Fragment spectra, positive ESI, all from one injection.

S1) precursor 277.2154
67.053 49 C5H7+
81.069 173 C6H9+ loss of C12H20O2
93.070 256 C7H9+ loss of C11H20O2
95.085 192 C7H11+ loss of C11H18O2
107.085 173 C8H11+ loss of C10H18O2
121.101 218 C9H13+ loss of C9H16O2
135.117 150 C10H15+ loss of C8H14O2
149.132 119 C11H17+ loss of C7H12O2
163.149 116
207.139 50
221.154 42 C14H21O2+ loss of C4H8
277.216 999 precursor
Result: The ion is C18H29O2+. RT = 859 s

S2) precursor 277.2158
67.054 64 C5H7+
79.054 228 C6H7+ loss of C12H22O2
81.070 208 C6H9+ loss of C12H20O2
91.054 175 C7H7+ loss of C11H22O2
93.070 369 C7H9+ loss of C11H20O2
95.085 228 C7H11+ loss of C11H18O2
105.070 166 C8H9+ loss of C10H20O2
107.085 243 C8H11+ loss of C10H18O2
109.101 143 C8H13+ loss of C10H16O2
119.085 133 C9H11+ loss of C9H18O2
121.101 260 C9H13+ loss of C9H16O2
123.116 41 C9H15+ loss of C9H14O2
133.101 114 C10H13+ loss of C8H16O2
135.117 177 C10H15+ loss of C8H14O2
147.117 101 C11H15+ loss of C7H14O2
149.132 129 C11H17+ loss of C7H12O2
157.102 24
161.132 48 C12H17+ loss of C6H12O2
163.149 96 C12H19+ loss of C6H10O2
167.106 31 C10H15O2+ loss of C8H14
175.148 36 C13H19+ loss of C5H10O2
181.122 33 C11H17O2+ loss of C7H12
195.138 35 C12H19O2+ loss of C6H10
207.139 33
221.153 44 C14H21O2+ loss of C4H8
259.206 68 C18H27O+ loss of H2O
277.216 999 precursor
Result: The ion is C18H29O2+. RT = 859 s

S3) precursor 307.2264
81.069 51 C6H9+
93.069 52 C7H9+
95.085 61 C7H11+
105.069 46 C8H9+
109.065 556 C7H9O+ loss of C12H22O2
110.067 45
119.086 40 C9H11+ loss of C10H20O3
123.080 29 C8H11O+ loss of C11H20O2
135.080 24 C9H11O+ loss of C10H20O2
137.096 13
145.101 20
165.128 56 C11H17O+ loss of C8H14O2
251.165 119 C15H23O3+ loss of C4H8
289.216 55 C19H29O2+ loss of H2O
307.227 999 precursor
Result: The ion is C19H31O3+. RT = 862 s

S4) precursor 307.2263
81.069 71 C6H9+
83.085 21
93.069 69 C7H9+
95.085 67 C7H11+
97.064 30 C6H9O+
105.069 42 C8H9+
107.085 41 C8H11+
109.064 711 C7H9O+ loss of C12H22O2
110.068 51
119.086 31 C9H11+ loss of C10H20O3
121.064 40 C8H9O+ loss of C11H22O2
123.080 41 C8H11O+ loss of C11H20O2
131.085 20
135.080 22
145.101 21
163.112 17
165.127 48 C11H17O+ loss of C8H14O2
173.132 15
251.164 114 C15H23O3+ loss of C4H8
289.216 53 C19H29O2+ loss of H2O
307.227 999 precursor
Result: The ion is C19H31O3+. RT = 863 s

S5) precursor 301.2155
81.069 154 C6H9+
91.053 216 C7H7+
105.069 253 C8H9+ loss of C12H20O2
119.085 222 C9H11+ loss of C11H18O2
121.101 100 C9H13+ loss of C11H16O2
133.101 247 C10H13+ loss of C10H16O2
145.100 251 C11H13+ loss of C9H16O2
157.100 139 C12H13+ loss of C8H16O2
173.133 101 C13H17+ loss of C7H12O2
185.130 66
187.147 59 C14H19+ loss of C6H10O2
197.131 60 C15H17+ loss of C5H12O2
211.148 48 C16H19+ loss of C4H10O2
215.142 46 C15H19O+ loss of C5H10O
283.206 137 C20H27O+ loss of H2O
299.201 164
301.215 999 precursor
Result: The ion is C20H29O2+. RT = 865 s

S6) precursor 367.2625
79.053 225 C6H7+
81.069 254 C6H9+
91.054 449 C7H7+
93.069 625 C7H9+
95.085 396 C7H11+
105.069 864 C8H9+
107.085 599 C8H11+
109.100 399 C8H13+
117.069 206 C9H9+
119.085 999 C9H11+
121.101 486 C9H13+
131.085 611 C10H11+
133.101 718 C10H13+
135.117 259 C10H15+
143.085 495 C11H11+
145.101 719 C11H13+
147.116 270 C11H15+
149.096 259 C10H13O+
157.101 622 C12H13+
158.107 159
159.116 431 C12H15+
161.096 659 C11H13O+
169.101 215 C13H13+ loss of C12H22O2
171.116 374 C13H15+ loss of C12H20O2
173.132 322 C13H17+ loss of C12H18O2
175.148 300 C13H19+ loss of C12H16O2
183.116 254 C14H15+ loss of C11H20O2
185.132 225 C14H17+ loss of C11H18O2
187.148 195 C14H19+ loss of C11H16O2
195.116 165 C15H15+ loss of C10H20O2
197.132 225 C15H17+ loss of C10H18O2
199.149 181
209.132 297 C16H17+ loss of C9H18O2
227.143 192 C16H19O+ loss of C9H16O
349.253 211 C25H33O+ loss of H2O
367.262 407 precursor
Result: The ion is C25H35O2+. Likely class: Prenol lipids. RT = 874 s.
Ranked candidates: CC(C=O)=CC=CC=C(C)C=CC=C(C)C=CC1C(C)=CC(O)CC1(C)C as [M+H]+ (0.19) | CC(C=O)=CC=CC=C(C)C=CC=C(C)C=CC1(O)C(C)(C)CCCC1(C)O as [M+H-H2O]+ (0.08) | not listed (0.73)

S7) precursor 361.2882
69.069 92 C5H9+
81.069 194 C6H9+
95.085 175 C7H11+
109.101 250 C8H13+
131.085 83 C10H11+
143.085 70 C11H11+
157.101 239 C12H13+
173.132 45 C13H17+ loss of C14H20
183.117 218 C14H15+ loss of C13H22
195.116 257 C15H15+ loss of C12H22
197.132 189 C15H17+ loss of C12H20
209.132 268 C16H17+ loss of C11H20
211.148 117 C16H19+ loss of C11H18
223.147 194 C17H19+ loss of C10H18
250.171 150 C19H22+•
361.288 999 precursor
Result: The ion is C27H37+. RT = 875 s

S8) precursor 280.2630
69.069 152 C5H9+
81.070 593 C6H9+ loss of C12H25NO
83.085 329 C6H11+ loss of C12H23NO
86.060 66 C4H8NO+ loss of C14H26
93.070 230 C7H9+ loss of C11H25NO
95.085 729 C7H11+ loss of C11H23NO
97.101 226 C7H13+ loss of C11H21NO
107.085 167 C8H11+ loss of C10H23NO
109.101 421 C8H13+ loss of C10H21NO
111.081 93 C7H11O+ loss of C11H23N
114.091 118 C6H12NO+ loss of C12H22
121.101 149 C9H13+ loss of C9H21NO
123.117 208 C9H15+ loss of C9H19NO
125.096 53 C8H13O+ loss of C10H21N
126.093 30
128.107 89 C7H14NO+ loss of C11H20
133.101 150 C10H13+ loss of C8H21NO
137.132 87 C10H17+ loss of C8H17NO
140.108 45
142.123 70 C8H16NO+ loss of C10H18
147.117 132 C11H15+ loss of C7H19NO
149.133 99 C11H17+ loss of C7H17NO
151.148 80 C11H19+ loss of C7H15NO
156.139 75 C9H18NO+ loss of C9H16
161.133 98
165.164 99 C12H21+ loss of C6H13NO
168.139 29
175.148 72
179.179 97 C13H23+ loss of C5H11NO
184.170 61 C11H22NO+ loss of C7H12
198.185 55 C12H24NO+ loss of C6H10
219.211 29
221.228 39
245.227 435
263.237 779 C18H31O+ loss of NH3
280.264 999 precursor
Result: The ion is C18H34NO+. RT = 883 s

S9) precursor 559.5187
69.069 23
81.069 136 C6H9+
86.060 24
95.085 192 C7H11+
97.101 80 C7H13+
100.075 47 C5H10NO+
109.101 135 C8H13+
114.091 57 C6H12NO+
121.101 64 C9H13+
123.116 71 C9H15+
133.101 62 C10H13+
137.132 40
140.107 23
147.117 68 C11H15+
149.133 42 C11H17+
151.148 43 C11H19+
161.132 44 C12H17+
165.163 58 C12H21+
175.149 35
179.180 45 C13H23+
184.169 30
198.185 29
245.226 199 C18H29+
263.237 450 C18H31O+
280.263 999 C18H34NO+
Result: The ion is C36H67N2O2+. Likely class: Fatty Acyls. RT = 887 s

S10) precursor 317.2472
81.069 156 C6H9+
91.054 499 C7H7+
93.070 181 C7H9+
105.069 391 C8H9+
107.085 102 C8H11+
117.069 202 C9H9+
119.086 235 C9H11+ loss of C12H22O2
129.069 105 C10H9+ loss of C11H24O2
131.086 280 C10H11+ loss of C11H22O2
133.101 143 C10H13+ loss of C11H20O2
145.101 205 C11H13+ loss of C10H20O2
147.117 65 C11H15+ loss of C10H18O2
157.102 71 C12H13+ loss of C9H20O2
159.117 105 C12H15+ loss of C9H18O2
161.133 77
169.101 72 C13H13+ loss of C8H20O2
183.117 145
189.164 66
201.164 102 C15H21+ loss of C6H12O2
215.145 36
243.212 66
267.211 240
285.222 310 C20H29O+ loss of CH4O
317.248 999 precursor
Result: The ion is C21H33O2+. RT = 900 s

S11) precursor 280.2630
67.054 289 C5H7+
69.069 110 C5H9+
81.069 947 C6H9+ loss of C12H25NO
83.085 215 C6H11+ loss of C12H23NO
93.069 171 C7H9+ loss of C11H25NO
95.085 999 C7H11+ loss of C11H23NO
97.101 118 C7H13+ loss of C11H21NO
107.085 129 C8H11+ loss of C10H23NO
109.101 570 C8H13+ loss of C10H21NO
121.101 125 C9H13+ loss of C9H21NO
123.116 363 C9H15+ loss of C9H19NO
128.107 46 C7H14NO+ loss of C11H20
133.101 121 C10H13+ loss of C8H21NO
137.132 148 C10H17+ loss of C8H17NO
139.112 24
142.122 43 C8H16NO+ loss of C10H18
147.117 100 C11H15+ loss of C7H19NO
151.148 71 C11H19+ loss of C7H15NO
161.133 74
165.163 62 C12H21+ loss of C6H13NO
169.101 24
175.148 48
179.179 54 C13H23+ loss of C5H11NO
183.117 27
195.137 44
209.154 39
245.226 239 C18H29+ loss of H2O + NH3
263.237 415
280.263 461 precursor
Result: The ion is C18H34NO+. Likely class: Fatty Acyls. RT = 903 s

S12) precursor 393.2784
81.069 353 C6H9+
91.054 476 C7H7+
93.069 607 C7H9+
95.049 411 C6H7O+
105.069 914 C8H9+
107.085 523 C8H11+
109.100 271 C8H13+
117.069 180 C9H9+
119.085 999 C9H11+
121.101 433 C9H13+
123.116 137 C9H15+
129.069 179 C10H9+
131.085 431 C10H11+
133.100 665 C10H13+
135.116 281 C10H15+
143.085 422 C11H11+
145.101 860 C11H13+
147.116 280 C11H15+
157.100 757 C12H13+
159.116 606 C12H15+
161.095 294 C11H13O+
169.101 273 C13H13+
171.116 304 C13H15+
173.132 353 C13H17+
175.147 286 C13H19+
183.116 288 C14H15+
185.133 204 C14H17+
187.147 177 C14H19+
195.116 169 C15H15+ loss of C12H22O2
197.132 217 C15H17+ loss of C12H20O2
199.148 136 C15H19+ loss of C12H18O2
201.163 188 C15H21+ loss of C12H16O2
209.132 213 C16H17+ loss of C11H20O2
211.148 155 C16H19+ loss of C11H18O2
235.148 136 C18H19+ loss of C9H18O2
393.278 325 precursor
Result: Ion C27H37O2+, likely [M+H]+ of C27H36O2; structure open. Likely class: Prenol lipids. RT = 905 s.
Ranked candidates for C27H36O2 [M+H]+: 3-hydroxy-10'-apo-alpha-carotenal, CC(C=CC=O)=CC=CC=C(C)C=CC=C(C)C=CC1C(C)=CC(O)CC1(C)C (0.37) | not listed (0.63)

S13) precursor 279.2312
67.053 287 C5H7+
69.069 45 C5H9+
79.054 165 C6H7+
81.069 978 C6H9+ loss of C12H22O2
83.085 77 C6H11+ loss of C12H20O2
93.069 134 C7H9+ loss of C11H22O2
95.085 999 C7H11+ loss of C11H20O2
97.101 55 C7H13+ loss of C11H18O2
107.085 117 C8H11+ loss of C10H20O2
109.101 600 C8H13+ loss of C10H18O2
111.117 23
121.101 100 C9H13+ loss of C9H18O2
123.116 360 C9H15+ loss of C9H16O2
133.101 65 C10H13+ loss of C8H18O2
135.117 51 C10H15+ loss of C8H16O2
137.132 153 C10H17+ loss of C8H14O2
147.116 44 C11H15+ loss of C7H16O2
149.132 34
151.148 52 C11H19+ loss of C7H12O2
161.132 42 C12H17+ loss of C6H14O2
165.127 31
173.132 40
179.144 31
187.149 35
195.138 39
209.153 44 C13H21O2+ loss of C5H10
223.170 52
243.211 51 C18H27+ loss of 2 H2O
261.222 72
279.232 880 precursor
Result: The ion is C18H31O2+. Likely class: Fatty Acyls. RT = 906 s

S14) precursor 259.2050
71.048 98 C4H7O+ loss of C14H20
81.069 123 C6H9+ loss of C12H18O
93.069 148 C7H9+ loss of C11H18O
95.085 160 C7H11+ loss of C11H16O
97.065 45 C6H9O+ loss of C12H18
105.069 318 C8H9+ loss of C10H18O
107.085 216 C8H11+ loss of C10H16O
111.080 197 C7H11O+ loss of C11H16
117.069 76 C9H9+ loss of C9H18O
119.085 542 C9H11+ loss of C9H16O
121.101 142 C9H13+ loss of C9H14O
123.117 241 C9H15+ loss of C9H12O
129.069 43 C10H9+ loss of C8H18O
131.085 124 C10H11+ loss of C8H16O
133.100 313 C10H13+ loss of C8H14O
135.080 229 C9H11O+ loss of C9H16
137.096 52 C9H13O+ loss of C9H14
143.085 62 C11H11+ loss of C7H16O
145.101 300 C11H13+ loss of C7H14O
147.117 212 C11H15+ loss of C7H12O
149.096 33
157.101 102 C12H13+ loss of C6H14O
159.117 234 C12H15+ loss of C6H12O
161.132 425 C12H17+ loss of C6H10O
171.117 136 C13H15+ loss of C5H12O
173.131 85 C13H17+ loss of C5H10O
175.148 855 C13H19+ loss of C5H8O
185.132 101 C14H17+ loss of C4H10O
189.164 72 C14H21+ loss of C4H6O
201.164 225 C15H21+ loss of C3H6O
203.143 95 C14H19O+ loss of C4H8
241.195 145 C18H25+ loss of H2O
259.205 999 precursor
Result: The ion is C18H27O+. Likely class: Prenol lipids. RT = 906 s

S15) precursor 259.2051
71.048 92 C4H7O+ loss of C14H20
81.069 149 C6H9+ loss of C12H18O
83.049 39 C5H7O+ loss of C13H20
85.064 109 C5H9O+ loss of C13H18
91.054 198 C7H7+ loss of C11H20O
93.069 230 C7H9+ loss of C11H18O
95.085 177 C7H11+ loss of C11H16O
105.069 387 C8H9+ loss of C10H18O
107.085 251 C8H11+ loss of C10H16O
109.101 142 C8H13+ loss of C10H14O
111.080 259 C7H11O+ loss of C11H16
117.070 103 C9H9+ loss of C9H18O
119.085 652 C9H11+ loss of C9H16O
121.101 155 C9H13+ loss of C9H14O
123.117 248 C9H15+ loss of C9H12O
131.085 189 C10H11+ loss of C8H16O
133.101 414 C10H13+ loss of C8H14O
135.080 268 C9H11O+ loss of C9H16
137.096 45 C9H13O+ loss of C9H14
143.085 88 C11H11+ loss of C7H16O
145.101 408 C11H13+ loss of C7H14O
147.117 252 C11H15+ loss of C7H12O
149.095 34 C10H13O+ loss of C8H14
157.101 122 C12H13+ loss of C6H14O
159.117 271 C12H15+ loss of C6H12O
161.132 546 C12H17+ loss of C6H10O
171.117 139 C13H15+ loss of C5H12O
173.132 101 C13H17+ loss of C5H10O
175.148 861 C13H19+ loss of C5H8O
185.132 127 C14H17+ loss of C4H10O
189.163 84 C14H21+ loss of C4H6O
201.163 240 C15H21+ loss of C3H6O
203.143 108 C14H19O+ loss of C4H8
215.179 64 C16H23+ loss of C2H4O
241.195 140 C18H25+ loss of H2O
259.206 999 precursor
Result: The ion is C18H27O+. Likely class: Prenol lipids. RT = 907 s

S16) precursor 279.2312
67.054 256 C5H7+
69.069 30
81.069 796 C6H9+ loss of C12H22O2
83.085 61 C6H11+ loss of C12H20O2
95.085 851 C7H11+ loss of C11H20O2
97.101 50 C7H13+ loss of C11H18O2
107.085 84 C8H11+ loss of C10H20O2
109.101 574 C8H13+ loss of C10H18O2
111.116 21
121.101 87 C9H13+ loss of C9H18O2
123.116 367 C9H15+ loss of C9H16O2
135.116 58 C10H15+ loss of C8H16O2
137.132 155 C10H17+ loss of C8H14O2
147.116 52 C11H15+ loss of C7H16O2
149.132 32
151.148 53 C11H19+ loss of C7H12O2
161.133 41 C12H17+ loss of C6H14O2
165.127 29
173.132 41
187.148 37
195.137 36 C12H19O2+ loss of C6H12
209.154 47 C13H21O2+ loss of C5H10
223.168 64 C14H23O2+ loss of C4H8
243.212 55
261.220 93 C18H29O+ loss of H2O
279.232 999 precursor
Result: The ion is C18H31O2+. RT = 908 s

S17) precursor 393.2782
81.069 340 C6H9+
91.054 446 C7H7+
93.069 619 C7H9+
95.049 397 C6H7O+
105.069 838 C8H9+
107.085 525 C8H11+
109.101 294 C8H13+
117.069 189 C9H9+
119.085 999 C9H11+
121.101 419 C9H13+
123.117 168 C9H15+
129.069 154 C10H9+
131.085 410 C10H11+
133.101 642 C10H13+
135.116 292 C10H15+
143.085 359 C11H11+
145.101 743 C11H13+
147.116 322 C11H15+
157.101 724 C12H13+
159.116 639 C12H15+
161.096 254 C11H13O+
169.101 262 C13H13+
171.117 359 C13H15+
173.132 350 C13H17+
175.148 317 C13H19+
183.116 244 C14H15+
185.132 173 C14H17+
187.148 182 C14H19+
195.117 158 C15H15+ loss of C12H22O2
197.132 247 C15H17+ loss of C12H20O2
199.148 143 C15H19+ loss of C12H18O2
201.163 203 C15H21+ loss of C12H16O2
209.132 238 C16H17+ loss of C11H20O2
211.148 154 C16H19+ loss of C11H18O2
223.147 130 C17H19+ loss of C10H18O2
393.278 355 precursor
Result: Ion C27H37O2+, likely [M+H]+ of C27H36O2; structure open. Likely class: Prenol lipids. RT = 908 s.
Ranked candidates for C27H36O2 [M+H]+: 3-hydroxy-10'-apo-alpha-carotenal, CC(C=CC=O)=CC=CC=C(C)C=CC=C(C)C=CC1C(C)=CC(O)CC1(C)C (0.37) | not listed (0.63)

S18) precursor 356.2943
67.054 9 C5H7+
81.069 31 C6H9+
91.054 58 C7H7+
93.069 48 C7H9+
95.085 39 C7H11+
105.070 100 C8H9+
107.086 25 C8H11+
109.101 30 C8H13+
117.070 89 C9H9+
119.085 36 C9H11+
122.096 24 C8H12N+
129.070 23 C10H9+
131.085 91 C10H11+
133.101 106 C10H13+
135.081 11 C9H11O+
137.096 16 C9H13O+
143.085 48 C11H11+
149.096 25 C10H13O+
155.085 9 C12H11+
157.101 28 C12H13+ loss of C12H25NO
159.117 130 C12H15+ loss of C12H23NO
161.132 9 C12H17+ loss of C12H21NO
173.132 123 C13H17+ loss of C11H21NO
185.132 58 C14H17+ loss of C10H21NO
187.148 11 C14H19+ loss of C10H19NO
199.148 15 C15H19+ loss of C9H19NO
223.148 9
283.207 37
322.274 15
356.295 999 precursor
Result: Ion C24H38NO+, likely [M+H]+ of C24H37NO; structure open. RT = 913 s

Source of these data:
Species: Dichothrix
Acquired on: impact II
Preparation in this study: Organic extracts (MeOH; BuOH and EtOAc fractions of Dichothrix) analyzed by LC-MS/MS on a Bruker impact II.
Extract: ethyl acetate
Project: Sea Urchin Feeding studies
MassIVE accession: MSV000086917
